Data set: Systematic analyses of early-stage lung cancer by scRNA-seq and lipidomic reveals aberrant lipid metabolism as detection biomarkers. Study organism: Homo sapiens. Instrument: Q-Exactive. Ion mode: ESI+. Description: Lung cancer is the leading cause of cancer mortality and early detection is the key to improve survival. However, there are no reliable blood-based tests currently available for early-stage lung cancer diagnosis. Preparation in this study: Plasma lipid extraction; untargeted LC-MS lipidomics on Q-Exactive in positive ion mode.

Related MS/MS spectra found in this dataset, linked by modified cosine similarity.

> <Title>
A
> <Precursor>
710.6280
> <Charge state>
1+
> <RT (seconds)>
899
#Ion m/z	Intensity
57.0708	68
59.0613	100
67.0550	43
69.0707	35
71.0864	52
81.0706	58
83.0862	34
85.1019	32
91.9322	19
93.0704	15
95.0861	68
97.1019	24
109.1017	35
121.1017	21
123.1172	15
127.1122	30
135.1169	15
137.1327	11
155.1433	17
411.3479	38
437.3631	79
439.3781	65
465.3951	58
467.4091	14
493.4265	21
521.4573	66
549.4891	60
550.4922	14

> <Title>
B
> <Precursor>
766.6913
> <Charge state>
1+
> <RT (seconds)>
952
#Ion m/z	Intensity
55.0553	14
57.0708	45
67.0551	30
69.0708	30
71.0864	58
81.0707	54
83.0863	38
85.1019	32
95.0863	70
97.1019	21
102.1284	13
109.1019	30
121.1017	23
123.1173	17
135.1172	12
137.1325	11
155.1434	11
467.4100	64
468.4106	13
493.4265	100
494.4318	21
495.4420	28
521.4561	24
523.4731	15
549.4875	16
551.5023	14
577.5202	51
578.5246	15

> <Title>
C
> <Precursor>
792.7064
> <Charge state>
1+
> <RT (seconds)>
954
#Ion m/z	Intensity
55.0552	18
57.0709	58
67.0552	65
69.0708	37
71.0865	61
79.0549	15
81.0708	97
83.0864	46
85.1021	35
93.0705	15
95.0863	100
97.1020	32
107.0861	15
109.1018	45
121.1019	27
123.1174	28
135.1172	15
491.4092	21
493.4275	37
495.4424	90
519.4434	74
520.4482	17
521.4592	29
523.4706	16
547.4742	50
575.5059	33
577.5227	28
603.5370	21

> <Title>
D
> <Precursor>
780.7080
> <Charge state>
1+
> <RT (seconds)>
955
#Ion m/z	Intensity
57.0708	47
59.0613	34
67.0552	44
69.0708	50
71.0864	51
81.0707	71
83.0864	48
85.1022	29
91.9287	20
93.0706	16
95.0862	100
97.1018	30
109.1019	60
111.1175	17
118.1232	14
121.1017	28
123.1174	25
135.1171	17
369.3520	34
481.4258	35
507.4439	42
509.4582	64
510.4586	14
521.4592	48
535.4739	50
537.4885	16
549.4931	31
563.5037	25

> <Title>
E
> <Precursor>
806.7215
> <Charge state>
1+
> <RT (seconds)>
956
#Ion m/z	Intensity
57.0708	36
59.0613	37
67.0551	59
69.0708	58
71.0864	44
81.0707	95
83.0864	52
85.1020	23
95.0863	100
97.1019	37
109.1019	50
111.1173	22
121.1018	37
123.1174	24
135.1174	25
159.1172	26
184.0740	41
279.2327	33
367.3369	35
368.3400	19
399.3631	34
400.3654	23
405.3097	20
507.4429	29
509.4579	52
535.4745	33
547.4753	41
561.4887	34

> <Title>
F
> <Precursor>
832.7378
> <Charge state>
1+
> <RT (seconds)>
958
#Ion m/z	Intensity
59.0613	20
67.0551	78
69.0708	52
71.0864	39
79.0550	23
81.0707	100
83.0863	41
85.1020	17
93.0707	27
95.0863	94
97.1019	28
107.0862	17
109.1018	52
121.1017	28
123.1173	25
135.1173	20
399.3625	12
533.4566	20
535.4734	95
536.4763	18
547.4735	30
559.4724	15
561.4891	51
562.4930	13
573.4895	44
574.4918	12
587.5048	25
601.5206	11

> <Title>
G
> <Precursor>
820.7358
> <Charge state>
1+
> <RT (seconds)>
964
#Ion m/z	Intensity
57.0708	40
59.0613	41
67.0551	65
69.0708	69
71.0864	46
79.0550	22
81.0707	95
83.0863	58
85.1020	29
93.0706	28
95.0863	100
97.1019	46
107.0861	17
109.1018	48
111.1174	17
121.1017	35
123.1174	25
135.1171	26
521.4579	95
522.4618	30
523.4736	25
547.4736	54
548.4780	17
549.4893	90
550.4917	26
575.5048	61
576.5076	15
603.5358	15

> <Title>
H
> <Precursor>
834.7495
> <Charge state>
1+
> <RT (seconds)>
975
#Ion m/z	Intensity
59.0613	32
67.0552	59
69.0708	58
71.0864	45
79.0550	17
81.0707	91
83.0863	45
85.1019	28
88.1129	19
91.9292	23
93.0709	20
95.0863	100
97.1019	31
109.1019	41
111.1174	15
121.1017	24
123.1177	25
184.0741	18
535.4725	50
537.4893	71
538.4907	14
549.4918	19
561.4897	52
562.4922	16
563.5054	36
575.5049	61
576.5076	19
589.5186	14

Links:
H - G: 14.0136 (+CH2)
G - B: 54.0445 (+C4H6)
G - C: 28.0294 (+C2H4)
F - G: 12.0020 (+C)
G - A: 110.1078 (+C8H14)
G - D: 40.0278 (+C3H4)
H - E: 28.0280 (+C2H4)

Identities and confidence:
G: triacylglycerol; TG 48:2; C51H94O6; [M+NH4]+. Only the total of carbons and double bonds is known.
H: Tentative composition C52H100NO6+.
B: The ion is C47H92NO6+. Class: Glycerolipids.
C: triacylglycerol; TG 46:2; C49H90O6; [M+NH4]+.
F: Lipid: TG 49:3 (C52H94O6, [M+NH4]+).
A: Level 3: TG 40:1 | C43H80O6 | [M+NH4]+.
D: Main product ions: 509.4582 C32H61O4+, 95.0862 C7H11+, 81.0707 C6H9+. The ion is C48H94NO6+. Class: Glycerolipids. Estimated probability 1.00.
E: Main product ions: 95.0863 C7H11+, 81.0707 C6H9+, 67.0551 C5H7+. The ion is best explained as C50H96NO6+.
